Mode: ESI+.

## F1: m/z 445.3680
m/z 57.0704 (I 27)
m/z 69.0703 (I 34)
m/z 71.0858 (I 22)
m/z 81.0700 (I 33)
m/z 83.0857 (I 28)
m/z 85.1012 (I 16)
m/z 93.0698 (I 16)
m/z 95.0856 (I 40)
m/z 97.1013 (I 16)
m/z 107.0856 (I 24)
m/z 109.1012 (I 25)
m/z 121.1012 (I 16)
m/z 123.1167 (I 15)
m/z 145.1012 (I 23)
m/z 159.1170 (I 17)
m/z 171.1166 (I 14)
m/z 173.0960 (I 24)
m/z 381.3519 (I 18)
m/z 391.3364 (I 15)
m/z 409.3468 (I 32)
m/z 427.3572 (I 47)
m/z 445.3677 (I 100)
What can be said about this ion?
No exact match. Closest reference: cholestan-6-oxo-3,5-diol (LMST01010126), CC(C)CCCC(C)C1CCC2C3CC(=O)C4(O)CC(O)CCC4(C)C3CCC12C ([M+H]+ 419.3520), shifted by +26.0157 (+C2H2). Formula C29H48O3, [M+H]+. Reads as C2H2 more (two carbons and a double bond). The link is tentative. RT = 8.7 min.
Peak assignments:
m/z 57.0704 C4H9+
m/z 69.0703 C5H9+
m/z 71.0858 C5H11+
m/z 81.0700 C6H9+
m/z 83.0857 C6H11+
m/z 85.1012 C6H13+
m/z 93.0698 C7H9+
m/z 95.0856 C7H11+
m/z 97.1013 C7H13+
m/z 107.0856 C8H11+
m/z 109.1012 C8H13+
m/z 171.1166 C13H15+
m/z 381.3519 C28H45+ loss of CH2O2 + H2O
m/z 391.3364 C29H43+ loss of 3 H2O
m/z 409.3468 C29H45O+ loss of 2 H2O
m/z 427.3572 C29H47O2+ loss of H2O
m/z 445.3677 C29H49O3+ precursor

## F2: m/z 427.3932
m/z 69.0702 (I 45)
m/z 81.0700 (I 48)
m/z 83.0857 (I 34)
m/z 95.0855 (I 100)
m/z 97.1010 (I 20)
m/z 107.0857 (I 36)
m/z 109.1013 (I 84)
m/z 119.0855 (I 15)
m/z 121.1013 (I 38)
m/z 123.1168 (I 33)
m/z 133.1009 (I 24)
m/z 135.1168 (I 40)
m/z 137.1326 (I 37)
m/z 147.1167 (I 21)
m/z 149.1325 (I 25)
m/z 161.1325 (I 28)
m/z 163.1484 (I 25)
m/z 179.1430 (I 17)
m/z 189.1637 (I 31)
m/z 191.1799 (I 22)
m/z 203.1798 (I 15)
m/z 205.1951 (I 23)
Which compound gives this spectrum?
Composition C30H51O+; not identified further. This ion alone may not settle the call. RT = 8.7 min.
Peak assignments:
m/z 69.0702 C5H9+
m/z 81.0700 C6H9+
m/z 83.0857 C6H11+
m/z 95.0855 C7H11+
m/z 97.1010 C7H13+
m/z 107.0857 C8H11+
m/z 109.1013 C8H13+
m/z 119.0855 C9H11+
m/z 137.1326 C10H17+
m/z 163.1484 C12H19+
m/z 179.1430 C12H19O+
m/z 189.1637 C14H21+
m/z 191.1799 C14H23+
m/z 203.1798 C15H23+
m/z 205.1951 C15H25+

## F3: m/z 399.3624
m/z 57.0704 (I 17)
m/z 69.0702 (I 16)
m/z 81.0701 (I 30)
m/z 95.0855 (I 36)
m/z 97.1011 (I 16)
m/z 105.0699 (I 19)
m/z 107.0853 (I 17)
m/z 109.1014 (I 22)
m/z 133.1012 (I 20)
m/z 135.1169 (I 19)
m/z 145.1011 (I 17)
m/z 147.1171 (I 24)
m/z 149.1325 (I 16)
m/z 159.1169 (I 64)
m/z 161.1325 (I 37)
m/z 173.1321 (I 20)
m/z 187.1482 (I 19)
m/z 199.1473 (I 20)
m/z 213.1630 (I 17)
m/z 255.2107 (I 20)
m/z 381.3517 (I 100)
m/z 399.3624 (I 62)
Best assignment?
Composition C28H47O+; not identified further. RT = 8.9 min.
Peak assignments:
m/z 57.0704 C4H9+
m/z 69.0702 C5H9+
m/z 81.0701 C6H9+
m/z 95.0855 C7H11+
m/z 97.1011 C7H13+
m/z 105.0699 C8H9+
m/z 107.0853 C8H11+
m/z 109.1014 C8H13+
m/z 173.1321 C13H17+
m/z 187.1482 C14H19+
m/z 199.1473 C15H19+
m/z 213.1630 C16H21+ loss of C12H26O
m/z 255.2107 C19H27+ loss of C9H20O
m/z 381.3517 C28H45+ loss of H2O
m/z 399.3624 C28H47O+ precursor
Chance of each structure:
ergosta-5,7-dien-3betabeta-ol, CC(C)C(C)CCC(C)C1CCC2C3=CC=C4CC(O)CCC4(C)C3CCC21C as [M+H]+, p=9%
CC(C)C(C)CCC(C)C1CCC2C3C(O)C(O)C4CC(O)CCC4(C)C3CCC12C as [M+H-2H2O]+ (in silico), p=3%
other, p=88%

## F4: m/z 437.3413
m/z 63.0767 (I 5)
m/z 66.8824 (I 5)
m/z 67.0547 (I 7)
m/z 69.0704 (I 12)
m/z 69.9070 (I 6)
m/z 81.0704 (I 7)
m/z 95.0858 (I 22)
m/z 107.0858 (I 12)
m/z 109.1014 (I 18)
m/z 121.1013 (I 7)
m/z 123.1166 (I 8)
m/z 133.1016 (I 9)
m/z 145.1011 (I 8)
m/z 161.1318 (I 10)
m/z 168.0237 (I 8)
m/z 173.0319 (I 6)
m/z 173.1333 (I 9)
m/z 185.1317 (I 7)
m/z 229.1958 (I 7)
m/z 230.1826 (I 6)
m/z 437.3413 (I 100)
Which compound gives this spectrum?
Composition C30H45O2+; not identified further. RT = 8.9 min.
Peak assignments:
m/z 67.0547 C5H7+
m/z 69.0704 C5H9+
m/z 81.0704 C6H9+
m/z 95.0858 C7H11+
m/z 107.0858 C8H11+
m/z 109.1014 C8H13+
m/z 173.1333 C13H17+
m/z 185.1317 C14H17+
m/z 229.1958 C17H25+
m/z 437.3413 C30H45O2+ precursor
Chance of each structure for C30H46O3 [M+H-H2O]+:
3-epidehydrotrametenolic acid, CC(C)=CCCC(C(=O)O)C1CCC2(C)C3=CCC4C(C)(CCC(O)C4(C)C)C3=CCC12C, p=10%
Ganoderic Acid Y, CC(=CCCC(C)C1CCC2(C)C3=CCC4C(C)(CCC(O)C4(C)C)C3=CCC12C)C(=O)O, p=6%
other, p=84%

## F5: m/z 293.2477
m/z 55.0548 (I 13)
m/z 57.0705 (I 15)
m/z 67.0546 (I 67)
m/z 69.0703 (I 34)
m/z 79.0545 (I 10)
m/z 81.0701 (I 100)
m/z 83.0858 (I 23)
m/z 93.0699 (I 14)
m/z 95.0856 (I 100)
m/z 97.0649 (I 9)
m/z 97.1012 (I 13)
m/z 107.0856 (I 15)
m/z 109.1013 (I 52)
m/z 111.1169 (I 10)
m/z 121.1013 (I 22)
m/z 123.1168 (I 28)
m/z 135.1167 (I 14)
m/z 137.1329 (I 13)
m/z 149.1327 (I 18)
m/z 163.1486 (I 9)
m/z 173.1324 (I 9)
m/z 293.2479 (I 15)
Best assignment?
Composition C19H33O2+; not identified further. RT = 9.0 min.
Peak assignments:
m/z 55.0548 C4H7+
m/z 57.0705 C4H9+
m/z 67.0546 C5H7+
m/z 69.0703 C5H9+
m/z 79.0545 C6H7+
m/z 81.0701 C6H9+
m/z 83.0858 C6H11+
m/z 93.0699 C7H9+
m/z 95.0856 C7H11+ loss of C12H22O2
m/z 97.0649 C6H9O+ loss of C13H24O
m/z 97.1012 C7H13+ loss of C12H20O2
m/z 107.0856 C8H11+ loss of C11H22O2
m/z 109.1013 C8H13+ loss of C11H20O2
m/z 111.1169 C8H15+ loss of C11H18O2
m/z 137.1329 C10H17+ loss of C9H16O2
m/z 163.1486 C12H19+ loss of C7H14O2
m/z 293.2479 C19H33O2+ precursor

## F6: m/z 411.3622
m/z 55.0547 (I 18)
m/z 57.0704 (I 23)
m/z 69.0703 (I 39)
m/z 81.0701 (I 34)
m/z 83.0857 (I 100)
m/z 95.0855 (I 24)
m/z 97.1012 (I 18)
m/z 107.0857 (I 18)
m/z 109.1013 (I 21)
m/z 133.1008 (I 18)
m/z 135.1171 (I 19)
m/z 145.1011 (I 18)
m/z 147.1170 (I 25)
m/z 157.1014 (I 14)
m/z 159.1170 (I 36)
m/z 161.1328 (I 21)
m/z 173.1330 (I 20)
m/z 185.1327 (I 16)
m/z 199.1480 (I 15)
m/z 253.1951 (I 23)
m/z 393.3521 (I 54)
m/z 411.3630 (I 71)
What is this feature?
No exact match. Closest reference: 7alpha-Hydroxycholesterol, CC(C)CCCC(C)C1CCC2C3C(O)C=C4CC(O)CCC4(C)C3CCC12C ([M+H-H2O]+ 385.3465), shifted by +26.0157 (+C2H2). That gives C29H47O+. Reads as C2H2 more (two carbons and a double bond). Treat the relationship as a lead only. RT = 9.0 min.
Peak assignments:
m/z 55.0547 C4H7+
m/z 57.0704 C4H9+
m/z 69.0703 C5H9+
m/z 81.0701 C6H9+
m/z 83.0857 C6H11+
m/z 95.0855 C7H11+
m/z 97.1012 C7H13+
m/z 107.0857 C8H11+
m/z 109.1013 C8H13+
m/z 157.1014 C12H13+
m/z 173.1330 C13H17+
m/z 185.1327 C14H17+
m/z 199.1480 C15H19+
m/z 253.1951 C19H25+ loss of C10H22O
m/z 393.3521 C29H45+ loss of H2O
m/z 411.3630 C29H47O+ precursor

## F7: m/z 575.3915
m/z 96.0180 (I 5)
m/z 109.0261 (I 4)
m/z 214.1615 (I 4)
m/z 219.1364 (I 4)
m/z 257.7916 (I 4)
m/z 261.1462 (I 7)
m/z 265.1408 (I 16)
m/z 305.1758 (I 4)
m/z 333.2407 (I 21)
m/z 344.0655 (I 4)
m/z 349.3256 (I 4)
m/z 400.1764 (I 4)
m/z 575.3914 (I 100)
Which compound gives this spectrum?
Unassigned. RT = 9.0 min

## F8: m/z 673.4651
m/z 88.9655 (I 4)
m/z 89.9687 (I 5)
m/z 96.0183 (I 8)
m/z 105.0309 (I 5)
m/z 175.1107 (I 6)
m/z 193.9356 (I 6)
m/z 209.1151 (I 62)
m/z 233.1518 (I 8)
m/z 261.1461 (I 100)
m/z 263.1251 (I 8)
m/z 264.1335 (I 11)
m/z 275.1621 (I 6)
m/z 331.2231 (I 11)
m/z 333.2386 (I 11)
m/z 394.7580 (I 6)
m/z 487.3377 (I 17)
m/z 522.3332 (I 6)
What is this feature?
No confident match or formula. RT = 9.1 min

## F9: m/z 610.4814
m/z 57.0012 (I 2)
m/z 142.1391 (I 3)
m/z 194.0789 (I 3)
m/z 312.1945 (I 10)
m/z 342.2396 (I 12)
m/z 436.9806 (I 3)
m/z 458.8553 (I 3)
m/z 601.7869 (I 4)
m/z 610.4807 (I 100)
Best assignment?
Not annotated. RT = 9.2 min

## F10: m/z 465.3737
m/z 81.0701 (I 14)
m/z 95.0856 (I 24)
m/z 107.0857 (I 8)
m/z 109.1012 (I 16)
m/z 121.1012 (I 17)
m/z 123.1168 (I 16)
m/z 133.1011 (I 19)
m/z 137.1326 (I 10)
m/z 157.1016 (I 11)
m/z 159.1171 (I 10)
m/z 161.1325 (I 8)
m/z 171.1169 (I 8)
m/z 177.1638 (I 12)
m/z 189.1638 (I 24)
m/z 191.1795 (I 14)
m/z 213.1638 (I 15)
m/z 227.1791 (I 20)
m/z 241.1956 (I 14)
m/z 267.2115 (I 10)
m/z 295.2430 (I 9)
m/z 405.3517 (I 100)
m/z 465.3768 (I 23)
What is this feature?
Composition C32H49O2+; not identified further. RT = 9.3 min.
Peak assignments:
m/z 81.0701 C6H9+
m/z 95.0856 C7H11+
m/z 107.0857 C8H11+
m/z 109.1012 C8H13+
m/z 137.1326 C10H17+
m/z 157.1016 C12H13+
m/z 171.1169 C13H15+
m/z 177.1638 C13H21+
m/z 189.1638 C14H21+
m/z 191.1795 C14H23+
m/z 213.1638 C16H21+
m/z 227.1791 C17H23+
m/z 241.1956 C18H25+
m/z 267.2115 C20H27+ loss of C12H22O2
m/z 295.2430 C22H31+ loss of C10H18O2
m/z 405.3517 C30H45+ loss of C2H4O2
m/z 465.3768 C32H49O2+ precursor

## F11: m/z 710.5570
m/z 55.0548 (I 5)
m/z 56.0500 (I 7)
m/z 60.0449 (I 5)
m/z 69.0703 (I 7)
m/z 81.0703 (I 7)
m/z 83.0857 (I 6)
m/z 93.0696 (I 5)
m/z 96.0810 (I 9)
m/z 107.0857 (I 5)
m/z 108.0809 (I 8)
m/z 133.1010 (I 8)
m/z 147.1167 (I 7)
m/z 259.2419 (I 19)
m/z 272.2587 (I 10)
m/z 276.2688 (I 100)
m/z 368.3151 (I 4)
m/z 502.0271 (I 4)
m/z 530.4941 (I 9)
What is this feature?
Composition C41H76NO8+; not identified further. Likely class: Sphingolipids. RT = 9.5 min.
Peak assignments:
m/z 55.0548 C4H7+
m/z 56.0500 C3H6N+
m/z 60.0449 C2H6NO+
m/z 69.0703 C5H9+
m/z 81.0703 C6H9+
m/z 83.0857 C6H11+
m/z 93.0696 C7H9+
m/z 96.0810 C6H10N+
m/z 107.0857 C8H11+
m/z 108.0809 C7H10N+
m/z 259.2419 C19H31+
m/z 272.2587 C16H34NO2+
m/z 276.2688 C19H34N+
m/z 368.3151 C22H42NO3+
m/z 530.4941 C35H64NO2+ loss of C6H12O6

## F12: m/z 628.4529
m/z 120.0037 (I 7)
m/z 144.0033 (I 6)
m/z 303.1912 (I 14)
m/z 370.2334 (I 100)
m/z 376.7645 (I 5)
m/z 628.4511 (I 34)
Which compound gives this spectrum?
No confident match or formula. RT = 9.9 min

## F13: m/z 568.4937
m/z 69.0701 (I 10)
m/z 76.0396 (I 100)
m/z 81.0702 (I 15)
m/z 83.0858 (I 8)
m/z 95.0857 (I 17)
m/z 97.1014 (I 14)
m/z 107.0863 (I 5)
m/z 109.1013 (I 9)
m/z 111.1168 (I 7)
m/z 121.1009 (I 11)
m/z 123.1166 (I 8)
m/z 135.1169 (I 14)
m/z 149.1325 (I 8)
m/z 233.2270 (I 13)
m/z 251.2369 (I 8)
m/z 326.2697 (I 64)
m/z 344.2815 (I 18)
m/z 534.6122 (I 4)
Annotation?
Likely formula C34H65NO5 ([M+H]+, ion C34H66NO5+). RT = 10.3 min.
Peak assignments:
m/z 69.0701 C5H9+
m/z 76.0396 C2H6NO2+
m/z 81.0702 C6H9+
m/z 83.0858 C6H11+
m/z 95.0857 C7H11+
m/z 97.1014 C7H13+
m/z 107.0863 C8H11+
m/z 109.1013 C8H13+
m/z 111.1168 C8H15+
m/z 233.2270 C17H29+
m/z 251.2369 C17H31O+
m/z 326.2697 C19H36NO3+
Chance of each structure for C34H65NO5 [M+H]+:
CC(C)CCCCCCCCCCCC(=O)OC(CCCCCCCCCCCC(C)C)CC(=O)NCC(=O)O, p=48%
other, p=52%

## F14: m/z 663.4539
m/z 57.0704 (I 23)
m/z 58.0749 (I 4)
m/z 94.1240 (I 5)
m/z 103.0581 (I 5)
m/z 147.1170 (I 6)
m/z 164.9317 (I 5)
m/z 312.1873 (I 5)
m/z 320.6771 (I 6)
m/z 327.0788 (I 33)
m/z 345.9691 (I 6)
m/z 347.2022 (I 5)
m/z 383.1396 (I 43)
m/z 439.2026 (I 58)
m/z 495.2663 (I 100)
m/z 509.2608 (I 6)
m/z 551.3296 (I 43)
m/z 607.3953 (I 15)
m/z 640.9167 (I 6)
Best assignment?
Unknown. RT = 10.6 min

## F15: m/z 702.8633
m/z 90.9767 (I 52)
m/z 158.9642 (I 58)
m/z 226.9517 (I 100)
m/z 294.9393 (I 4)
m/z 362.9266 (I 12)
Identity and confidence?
Not annotated. RT = 11.9 min

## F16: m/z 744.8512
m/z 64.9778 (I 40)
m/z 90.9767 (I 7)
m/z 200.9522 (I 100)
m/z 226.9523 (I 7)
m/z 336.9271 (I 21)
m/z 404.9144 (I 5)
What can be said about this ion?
Unassigned. RT = 11.9 min

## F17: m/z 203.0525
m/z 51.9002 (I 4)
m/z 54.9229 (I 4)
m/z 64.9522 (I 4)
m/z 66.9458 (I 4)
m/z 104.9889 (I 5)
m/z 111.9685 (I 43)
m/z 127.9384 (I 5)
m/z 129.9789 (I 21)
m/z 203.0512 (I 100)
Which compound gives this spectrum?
No annotation. RT = 11.9 min

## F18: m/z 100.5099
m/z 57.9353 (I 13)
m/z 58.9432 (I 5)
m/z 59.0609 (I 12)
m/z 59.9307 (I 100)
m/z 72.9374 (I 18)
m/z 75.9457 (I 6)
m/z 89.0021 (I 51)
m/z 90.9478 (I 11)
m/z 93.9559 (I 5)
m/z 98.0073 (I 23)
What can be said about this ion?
No confident match or formula. RT = 12.0 min

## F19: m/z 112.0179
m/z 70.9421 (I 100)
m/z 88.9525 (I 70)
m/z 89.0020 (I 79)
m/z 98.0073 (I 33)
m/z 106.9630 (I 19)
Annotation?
No annotation. RT = 12.0 min

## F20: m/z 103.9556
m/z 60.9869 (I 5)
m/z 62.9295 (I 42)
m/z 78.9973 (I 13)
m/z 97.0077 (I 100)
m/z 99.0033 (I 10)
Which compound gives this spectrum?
Not annotated. RT = 12.1 min

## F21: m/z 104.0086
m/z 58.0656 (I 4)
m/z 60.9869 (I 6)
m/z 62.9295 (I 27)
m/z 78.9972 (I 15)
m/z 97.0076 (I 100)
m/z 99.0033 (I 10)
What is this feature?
No annotation. RT = 12.1 min

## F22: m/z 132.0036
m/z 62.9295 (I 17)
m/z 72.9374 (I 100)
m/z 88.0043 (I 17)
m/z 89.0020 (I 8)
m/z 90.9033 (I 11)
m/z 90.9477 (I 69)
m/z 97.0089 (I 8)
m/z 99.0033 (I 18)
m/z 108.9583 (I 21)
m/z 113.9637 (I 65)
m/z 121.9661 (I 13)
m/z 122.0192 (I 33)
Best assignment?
No annotation. RT = 12.1 min

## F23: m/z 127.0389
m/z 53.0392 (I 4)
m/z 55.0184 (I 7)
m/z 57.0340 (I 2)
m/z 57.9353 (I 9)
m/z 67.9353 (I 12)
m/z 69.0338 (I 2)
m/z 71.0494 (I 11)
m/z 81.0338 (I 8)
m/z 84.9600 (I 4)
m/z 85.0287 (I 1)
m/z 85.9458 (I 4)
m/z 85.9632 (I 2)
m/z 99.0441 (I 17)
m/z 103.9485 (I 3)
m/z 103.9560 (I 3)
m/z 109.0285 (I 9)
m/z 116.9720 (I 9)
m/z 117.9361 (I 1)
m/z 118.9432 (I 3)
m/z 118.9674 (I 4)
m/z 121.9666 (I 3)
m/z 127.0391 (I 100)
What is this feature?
Composition C6H7O3+; not identified further. RT = 12.3 min.
Peak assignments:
m/z 53.0392 C4H5+ loss of C2H2O3
m/z 55.0184 C3H3O+ loss of C3H4O2
m/z 57.0340 C3H5O+ loss of C3H2O2
m/z 69.0338 C4H5O+ loss of C2H2O2
m/z 71.0494 C4H7O+ loss of C2O2
m/z 81.0338 C5H5O+ loss of CH2O2
m/z 85.0287 C4H5O2+ loss of C2H2O
m/z 99.0441 C5H7O2+ loss of CO
m/z 109.0285 C6H5O2+ loss of H2O
m/z 127.0391 C6H7O3+ precursor

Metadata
Source given for the study: environmental samples
Acquired on: Q Exactive
Method: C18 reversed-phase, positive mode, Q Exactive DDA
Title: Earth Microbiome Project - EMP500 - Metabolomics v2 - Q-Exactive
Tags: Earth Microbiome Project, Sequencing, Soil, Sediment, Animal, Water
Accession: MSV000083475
